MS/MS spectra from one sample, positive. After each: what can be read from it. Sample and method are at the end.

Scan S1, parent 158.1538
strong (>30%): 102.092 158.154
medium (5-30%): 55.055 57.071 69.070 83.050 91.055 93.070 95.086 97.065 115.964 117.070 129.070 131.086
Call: The ion is C9H20NO+. Eluted at 159 s.
Annotated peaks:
  158.154 precursor
  102.092 C5H12NO+ (loss of C4H8)
  95.086 C7H11+ (loss of C2H9NO)
  83.050 C5H7O+ (loss of C4H13N)
  69.070 C5H9+ (loss of C4H11NO)
  57.071 C4H9+
  55.055 C4H7+

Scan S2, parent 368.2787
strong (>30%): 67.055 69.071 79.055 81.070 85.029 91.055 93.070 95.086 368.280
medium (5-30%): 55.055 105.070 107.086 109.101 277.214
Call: The ion is C21H38NO4+. Eluted at 160 s.
Annotated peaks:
  368.280 precursor
  109.101 C8H13+
  107.086 C8H11+
  105.070 C8H9+
  95.086 C7H11+
  93.070 C7H9+
  91.055 C7H7+
  85.029 C4H5O2+
  81.070 C6H9+
  79.055 C6H7+
  69.071 C5H9+
  67.055 C5H7+
  55.055 C4H7+

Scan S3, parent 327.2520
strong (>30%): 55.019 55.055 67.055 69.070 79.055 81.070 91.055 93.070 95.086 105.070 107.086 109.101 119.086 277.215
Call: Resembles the [M+H]+ spectrum of Sterebin A (CC(=O)C=CC1C(C)(O)C(O)C(O)C2C(C)(C)CCCC21C, m/z 311.2217); the precursor differs by +CH4. Ion C19H35O4+, neutral C19H34O4. The link is tentative. Eluted at 161 s.
Annotated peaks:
  119.086 C9H11+
  109.101 C8H13+
  107.086 C8H11+
  105.070 C8H9+
  95.086 C7H11+
  93.070 C7H9+
  91.055 C7H7+
  81.070 C6H9+
  79.055 C6H7+
  69.070 C5H9+
  67.055 C5H7+
  55.055 C4H7+
  55.019 C3H3O+

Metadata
Species: Mus musculus
Acquired on: Q Exactive
Preparation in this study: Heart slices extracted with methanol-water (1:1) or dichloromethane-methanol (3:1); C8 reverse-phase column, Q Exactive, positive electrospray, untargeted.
Method: C8 column, positive mode, Q Exactive
Extract: dichloromethane-methanol (3:1)
Material: heart slices
Dataset: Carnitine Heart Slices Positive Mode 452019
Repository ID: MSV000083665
